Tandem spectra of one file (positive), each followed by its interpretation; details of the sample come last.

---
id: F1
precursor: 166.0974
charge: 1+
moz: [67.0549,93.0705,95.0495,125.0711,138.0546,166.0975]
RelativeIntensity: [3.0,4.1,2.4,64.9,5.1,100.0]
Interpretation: Ion formula C8H12N3O+; adduct and structure open. It comes off at 0.3 min.

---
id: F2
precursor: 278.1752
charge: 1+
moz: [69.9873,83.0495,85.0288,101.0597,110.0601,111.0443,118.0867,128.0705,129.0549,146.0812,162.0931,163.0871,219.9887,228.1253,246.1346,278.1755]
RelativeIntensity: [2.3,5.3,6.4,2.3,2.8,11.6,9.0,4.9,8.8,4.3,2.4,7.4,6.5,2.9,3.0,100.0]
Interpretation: Main product ions: 129.0549 C6H9O3+, 128.0705 C6H10NO2+, 118.0867 C5H12NO2+, 111.0443 C6H7O2+, 85.0288 C4H5O2+, 83.0495 C5H7O+. Ion formula C16H24NO3+; adduct and structure open. It comes off at 1.2 min.

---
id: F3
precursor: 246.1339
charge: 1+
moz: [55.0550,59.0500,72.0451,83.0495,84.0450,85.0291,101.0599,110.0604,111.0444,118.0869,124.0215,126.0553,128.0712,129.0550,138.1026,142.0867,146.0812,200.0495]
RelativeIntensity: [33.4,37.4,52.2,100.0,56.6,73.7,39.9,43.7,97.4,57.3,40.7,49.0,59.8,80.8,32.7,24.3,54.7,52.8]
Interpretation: Ion formula C11H20NO5+; adduct and structure open. It comes off at 1.1 min.

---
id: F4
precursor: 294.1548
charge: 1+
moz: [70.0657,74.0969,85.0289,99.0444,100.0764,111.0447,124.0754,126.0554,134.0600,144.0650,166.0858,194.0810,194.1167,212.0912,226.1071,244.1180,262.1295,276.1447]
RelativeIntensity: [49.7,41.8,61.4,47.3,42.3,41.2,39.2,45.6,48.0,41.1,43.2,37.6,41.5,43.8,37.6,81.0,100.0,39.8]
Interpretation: Fragments: 262.1295 C11H20NO6+, 244.1180 C11H18NO5+. Likely formula C12H23NO7 ([M+H]+, ion C12H24NO7+). It comes off at 0.8 min.
Structure candidates for C12H23NO7 [M+H]+, most likely first: 0.39 COC1OC(C)C(NC(=O)C(O)CCO)C(O)C1OC; 0.07 CCC(O)C(O)C1OC(OC)(C(=O)OC)CC(O)C1N; 0.54 none of these

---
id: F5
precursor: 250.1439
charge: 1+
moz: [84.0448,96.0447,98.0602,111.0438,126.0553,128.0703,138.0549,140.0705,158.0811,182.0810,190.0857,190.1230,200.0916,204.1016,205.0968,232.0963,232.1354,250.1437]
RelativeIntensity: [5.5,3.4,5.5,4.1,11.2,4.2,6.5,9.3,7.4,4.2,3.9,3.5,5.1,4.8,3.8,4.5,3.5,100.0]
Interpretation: Ion formula C14H20NO3+; adduct and structure open. It comes off at 1.0 min.

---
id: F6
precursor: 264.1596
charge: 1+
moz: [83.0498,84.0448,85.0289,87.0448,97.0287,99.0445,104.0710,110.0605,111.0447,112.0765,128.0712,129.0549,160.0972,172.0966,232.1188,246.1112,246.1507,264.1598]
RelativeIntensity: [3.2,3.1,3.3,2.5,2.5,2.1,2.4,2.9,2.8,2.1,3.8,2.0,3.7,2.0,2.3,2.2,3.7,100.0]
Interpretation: Ion formula C15H22NO3+; adduct and structure open. It comes off at 0.9 min.

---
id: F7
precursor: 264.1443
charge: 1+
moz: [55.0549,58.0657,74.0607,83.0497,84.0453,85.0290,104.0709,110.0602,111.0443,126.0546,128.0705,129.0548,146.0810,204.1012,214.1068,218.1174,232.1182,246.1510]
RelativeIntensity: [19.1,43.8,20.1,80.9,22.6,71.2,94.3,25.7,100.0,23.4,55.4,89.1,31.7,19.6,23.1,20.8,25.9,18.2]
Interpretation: Peaks explained: 111.0443 C6H7O2+, 104.0709 C4H10NO2+. Ion formula C11H22NO6+; adduct and structure open. It comes off at 1.0 min.

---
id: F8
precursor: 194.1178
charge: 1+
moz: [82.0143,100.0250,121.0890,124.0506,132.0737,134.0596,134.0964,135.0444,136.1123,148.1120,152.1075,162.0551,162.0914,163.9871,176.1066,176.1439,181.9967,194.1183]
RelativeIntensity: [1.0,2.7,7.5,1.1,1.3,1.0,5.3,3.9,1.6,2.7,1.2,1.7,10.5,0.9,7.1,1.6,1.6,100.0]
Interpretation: Ion formula C11H16NO2+; adduct and structure open. It comes off at 0.7 min.

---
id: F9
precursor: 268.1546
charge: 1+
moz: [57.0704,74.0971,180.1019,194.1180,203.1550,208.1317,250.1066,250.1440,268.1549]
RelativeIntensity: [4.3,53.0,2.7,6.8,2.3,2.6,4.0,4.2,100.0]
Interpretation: Ion formula C14H22NO4+; adduct and structure open. It comes off at 1.0 min.

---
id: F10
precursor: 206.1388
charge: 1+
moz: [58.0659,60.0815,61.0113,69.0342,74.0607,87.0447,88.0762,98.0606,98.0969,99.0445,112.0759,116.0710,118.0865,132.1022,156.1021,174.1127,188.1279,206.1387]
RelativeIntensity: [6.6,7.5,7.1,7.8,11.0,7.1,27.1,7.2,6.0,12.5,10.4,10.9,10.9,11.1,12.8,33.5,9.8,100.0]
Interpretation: Assigned ions: 174.1127 C8H16NO3+, 156.1021 C8H14NO2+, 99.0445 C5H7O2+, 88.0762 C4H10NO+. Ion formula C9H20NO4+; adduct and structure open. It comes off at 0.6 min.

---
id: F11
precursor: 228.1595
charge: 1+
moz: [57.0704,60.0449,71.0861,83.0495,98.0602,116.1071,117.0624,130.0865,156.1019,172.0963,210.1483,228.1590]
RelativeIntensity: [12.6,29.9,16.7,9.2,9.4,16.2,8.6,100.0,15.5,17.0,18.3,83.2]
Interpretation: Ion formula C12H22NO3+; adduct and structure open. It comes off at 0.7 min.
Structure candidates for C12H21NO3 [M+H]+, most likely first: 0.16 1-(3-methylpentanoylamino)cyclopentane-1-carboxylic acid, CCC(C)CC(=O)NC1(C(=O)O)CCCC1; 0.04 1-(hexanoylamino)cyclopentane-1-carboxylic acid, CCCCCC(=O)NC1(C(=O)O)CCCC1; 0.80 none of these

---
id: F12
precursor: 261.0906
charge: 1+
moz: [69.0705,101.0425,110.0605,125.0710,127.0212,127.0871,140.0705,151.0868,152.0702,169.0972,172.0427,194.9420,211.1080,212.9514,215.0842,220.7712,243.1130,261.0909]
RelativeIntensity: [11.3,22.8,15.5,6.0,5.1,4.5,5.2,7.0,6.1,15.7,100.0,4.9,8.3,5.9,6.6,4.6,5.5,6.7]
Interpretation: Ion formula C10H17N2O4S+; adduct and structure open. It comes off at 1.1 min.

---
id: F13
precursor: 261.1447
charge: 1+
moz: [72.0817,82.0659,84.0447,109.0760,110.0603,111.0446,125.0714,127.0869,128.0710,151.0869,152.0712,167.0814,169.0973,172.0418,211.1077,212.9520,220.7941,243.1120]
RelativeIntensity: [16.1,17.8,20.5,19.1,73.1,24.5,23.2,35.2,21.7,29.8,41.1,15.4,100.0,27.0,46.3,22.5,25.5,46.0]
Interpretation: Likely formula C11H20N2O5 ([M+H]+, ion C11H21N2O5+). Class: Organooxygen compounds. It comes off at 1.2 min.

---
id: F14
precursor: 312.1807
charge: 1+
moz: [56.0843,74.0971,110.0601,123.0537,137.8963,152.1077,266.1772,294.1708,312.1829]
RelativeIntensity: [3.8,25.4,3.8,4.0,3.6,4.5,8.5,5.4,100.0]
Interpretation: Ion formula C16H26NO5+; adduct and structure open. It comes off at 1.1 min.

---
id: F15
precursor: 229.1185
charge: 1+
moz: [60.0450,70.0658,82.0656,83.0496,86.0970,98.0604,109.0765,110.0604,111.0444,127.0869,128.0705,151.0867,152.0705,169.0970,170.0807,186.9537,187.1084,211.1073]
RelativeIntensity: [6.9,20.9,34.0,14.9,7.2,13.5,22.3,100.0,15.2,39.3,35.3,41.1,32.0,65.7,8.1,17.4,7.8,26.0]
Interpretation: Ion formula C10H17N2O4+; adduct and structure open. It comes off at 1.1 min.
Structure candidates for C10H18N2O5 [M+H-H2O]+, most likely first: 0.05 CC(=O)NC1C(O)OC(C)C(O)C1NC(C)=O; 0.05 2,4-diacetamido-2,4,6-trideoxy-altrose, CC(=O)NC1C(C)OC(O)C(NC(C)=O)C1O; 0.90 none of these

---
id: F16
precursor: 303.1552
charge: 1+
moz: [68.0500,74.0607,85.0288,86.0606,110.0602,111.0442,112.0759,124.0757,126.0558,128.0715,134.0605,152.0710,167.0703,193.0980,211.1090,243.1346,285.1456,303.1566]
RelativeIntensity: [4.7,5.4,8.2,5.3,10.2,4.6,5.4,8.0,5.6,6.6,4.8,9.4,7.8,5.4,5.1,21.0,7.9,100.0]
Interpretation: Fragments: 243.1346 C11H19N2O4+, 110.0602 C6H8NO+. Ion formula C13H23N2O6+; adduct and structure open. It comes off at 0.9 min.

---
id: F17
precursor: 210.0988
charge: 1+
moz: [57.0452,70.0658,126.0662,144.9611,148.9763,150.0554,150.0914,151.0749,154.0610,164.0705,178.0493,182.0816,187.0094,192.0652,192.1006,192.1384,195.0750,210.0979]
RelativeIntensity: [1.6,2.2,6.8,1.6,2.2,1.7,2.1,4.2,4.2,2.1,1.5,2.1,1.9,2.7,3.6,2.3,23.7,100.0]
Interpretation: Main product ions: 154.0610 C6H8N3O2+, 126.0662 C5H8N3O+, 70.0658 C4H8N+, 57.0452 C2H5N2+. Likely formula C8H11N5O2 ([M+H]+, ion C8H12N5O2+). Class: Imidazopyrimidines. It comes off at 1.0 min.
Structure candidates for C8H11N5O2 [M+H]+, most likely first: 0.08 8-hydroxy-6-imino-1,3,9-trimethylpurin-2-one, Cn1c(=N)c2nc(O)n(C)c2n(C)c1=O; 0.06 2-amino-6-methoxy-7,9-dimethylpurin-8-one, COc1nc(N)nc2c1n(C)c(=O)n2C; 0.04 8-Aminocaffeine, Cn1c(=O)c2c(nc(N)n2C)n(C)c1=O; 0.03 Cn1c(=O)c2c(nc(O)n2C)n(C)c1=N (in silico); 0.79 none of these

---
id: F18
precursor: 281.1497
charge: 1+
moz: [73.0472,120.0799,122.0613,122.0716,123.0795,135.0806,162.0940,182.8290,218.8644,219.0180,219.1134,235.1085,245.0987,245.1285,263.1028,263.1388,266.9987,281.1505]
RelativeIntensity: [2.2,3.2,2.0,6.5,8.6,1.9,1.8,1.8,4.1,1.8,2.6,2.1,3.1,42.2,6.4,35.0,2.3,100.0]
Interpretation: Peaks explained: 263.1388 C14H19N2O3+, 245.1285 C14H17N2O2+, 219.1134 C12H15N2O2+. Ion formula C14H21N2O4+; adduct and structure open. It comes off at 1.0 min.

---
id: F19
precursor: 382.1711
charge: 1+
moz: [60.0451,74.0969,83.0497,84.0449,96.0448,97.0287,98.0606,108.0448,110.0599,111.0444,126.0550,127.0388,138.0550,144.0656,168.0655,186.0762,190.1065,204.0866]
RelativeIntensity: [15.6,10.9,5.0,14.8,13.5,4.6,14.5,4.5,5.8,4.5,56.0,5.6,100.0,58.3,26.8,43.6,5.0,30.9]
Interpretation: Likely formula C15H27NO10 ([M+H]+, ion C15H28NO10+). Class: Organooxygen compounds. It comes off at 1.0 min.

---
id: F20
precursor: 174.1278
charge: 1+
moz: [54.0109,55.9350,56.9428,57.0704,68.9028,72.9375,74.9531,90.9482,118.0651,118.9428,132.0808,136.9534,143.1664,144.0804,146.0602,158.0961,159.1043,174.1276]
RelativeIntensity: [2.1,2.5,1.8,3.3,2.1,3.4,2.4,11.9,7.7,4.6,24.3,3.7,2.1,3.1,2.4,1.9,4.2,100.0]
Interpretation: Likely formula C12H15N ([M+H]+, ion C12H16N+). It comes off at 0.3 min.
Structure candidates for C12H15N [M+H]+, most likely first: 0.27 2,2,4-Trimethyl-1,2-dihydroquinoline, CC1=CC(C)(C)Nc2ccccc21; 0.73 none of these

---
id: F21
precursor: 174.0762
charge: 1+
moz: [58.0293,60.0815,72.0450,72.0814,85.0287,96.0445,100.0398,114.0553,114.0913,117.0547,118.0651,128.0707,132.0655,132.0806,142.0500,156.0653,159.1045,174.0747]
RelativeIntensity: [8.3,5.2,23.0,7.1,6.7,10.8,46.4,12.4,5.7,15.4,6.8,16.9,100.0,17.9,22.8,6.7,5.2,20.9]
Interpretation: Ion formula C7H12NO4+; adduct and structure open. It comes off at 1.2 min.

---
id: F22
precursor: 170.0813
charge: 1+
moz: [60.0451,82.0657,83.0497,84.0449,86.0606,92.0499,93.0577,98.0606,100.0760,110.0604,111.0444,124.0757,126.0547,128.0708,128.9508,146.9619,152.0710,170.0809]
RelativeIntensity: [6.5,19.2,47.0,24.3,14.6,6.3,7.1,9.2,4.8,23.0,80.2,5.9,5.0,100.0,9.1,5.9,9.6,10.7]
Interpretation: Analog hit: 2-Acetamidophenol | CC(=O)Nc1ccccc1O | [M+H]+ | delta +18.0106 | +H2O. That gives C8H12NO3+. Treat the relationship as a lead only. It comes off at 1.2 min.

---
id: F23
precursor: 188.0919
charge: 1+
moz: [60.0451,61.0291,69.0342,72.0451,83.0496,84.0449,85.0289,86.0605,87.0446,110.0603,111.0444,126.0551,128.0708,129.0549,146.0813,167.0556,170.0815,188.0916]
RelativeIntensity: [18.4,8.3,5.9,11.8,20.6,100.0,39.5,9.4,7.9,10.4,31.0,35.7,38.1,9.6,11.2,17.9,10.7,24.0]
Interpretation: Fragment formulas: 128.0708 C6H10NO2+, 126.0551 C6H8NO2+, 85.0289 C4H5O2+, 84.0449 C4H6NO+. Ion formula C8H14NO4+; adduct and structure open. Class: Organooxygen compounds. It comes off at 0.9 min.

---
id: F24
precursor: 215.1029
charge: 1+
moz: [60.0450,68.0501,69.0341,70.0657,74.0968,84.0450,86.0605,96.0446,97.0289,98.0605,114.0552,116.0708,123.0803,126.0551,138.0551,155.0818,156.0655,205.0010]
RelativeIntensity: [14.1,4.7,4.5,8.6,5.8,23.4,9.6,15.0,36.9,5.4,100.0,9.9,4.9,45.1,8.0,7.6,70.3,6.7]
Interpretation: Ion formula C9H15N2O4+; adduct and structure open. It comes off at 0.9 min.

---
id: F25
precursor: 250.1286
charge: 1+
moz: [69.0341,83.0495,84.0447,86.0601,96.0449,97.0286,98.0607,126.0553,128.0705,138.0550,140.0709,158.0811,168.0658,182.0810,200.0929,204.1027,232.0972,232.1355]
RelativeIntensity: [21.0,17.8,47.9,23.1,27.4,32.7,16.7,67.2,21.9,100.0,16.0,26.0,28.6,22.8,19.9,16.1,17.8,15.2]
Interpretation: Likely formula C10H19NO6 ([M+H]+, ion C10H20NO6+). Class: Organooxygen compounds. It comes off at 0.8 min.

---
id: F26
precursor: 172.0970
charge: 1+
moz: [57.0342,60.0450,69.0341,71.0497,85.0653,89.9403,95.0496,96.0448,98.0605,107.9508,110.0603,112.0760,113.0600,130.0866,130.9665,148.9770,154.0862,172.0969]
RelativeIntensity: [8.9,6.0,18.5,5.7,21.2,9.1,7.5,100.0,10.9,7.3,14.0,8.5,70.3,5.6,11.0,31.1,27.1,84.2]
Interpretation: Assigned ions: 154.0862 C8H12NO2+, 113.0600 C6H9O2+, 110.0603 C6H8NO+, 96.0448 C5H6NO+, 85.0653 C5H9O+, 69.0341 C4H5O+. Ion formula C8H14NO3+; adduct and structure open. It comes off at 1.1 min.

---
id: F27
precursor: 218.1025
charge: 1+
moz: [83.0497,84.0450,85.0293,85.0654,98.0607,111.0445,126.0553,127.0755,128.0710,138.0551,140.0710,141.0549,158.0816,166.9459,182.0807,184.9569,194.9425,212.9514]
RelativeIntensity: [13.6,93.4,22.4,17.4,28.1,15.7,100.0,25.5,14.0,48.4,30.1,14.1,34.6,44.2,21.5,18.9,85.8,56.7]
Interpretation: Ion formula C9H16NO5+; adduct and structure open. It comes off at 1.0 min.

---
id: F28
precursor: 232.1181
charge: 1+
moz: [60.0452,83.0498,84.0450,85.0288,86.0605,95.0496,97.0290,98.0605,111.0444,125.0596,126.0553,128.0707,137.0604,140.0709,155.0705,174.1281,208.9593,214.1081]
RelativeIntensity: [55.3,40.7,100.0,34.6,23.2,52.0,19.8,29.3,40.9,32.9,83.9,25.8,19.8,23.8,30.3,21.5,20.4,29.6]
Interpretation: Ion formula C10H18NO5+; adduct and structure open. It comes off at 0.9 min.

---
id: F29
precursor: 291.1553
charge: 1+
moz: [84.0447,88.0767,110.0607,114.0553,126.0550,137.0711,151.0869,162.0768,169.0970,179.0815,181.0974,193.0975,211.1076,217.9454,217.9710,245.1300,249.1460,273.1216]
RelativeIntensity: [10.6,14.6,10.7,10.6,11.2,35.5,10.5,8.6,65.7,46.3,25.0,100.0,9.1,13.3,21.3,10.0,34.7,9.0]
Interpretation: Assigned ions: 193.0975 C10H13N2O2+, 179.0815 C9H11N2O2+, 169.0970 C8H13N2O2+. Likely formula C12H22N2O6 ([M+H]+, ion C12H23N2O6+). It comes off at 1.0 min.

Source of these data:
Source given for the study: environmental samples
Acquired on: Q Exactive HF
Preparation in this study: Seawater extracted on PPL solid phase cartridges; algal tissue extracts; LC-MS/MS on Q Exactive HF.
Extract: PPL solid phase extraction
Water position: Mid_water
Material: seawater dissolved organic matter
Setting: kelp forest site 1
Data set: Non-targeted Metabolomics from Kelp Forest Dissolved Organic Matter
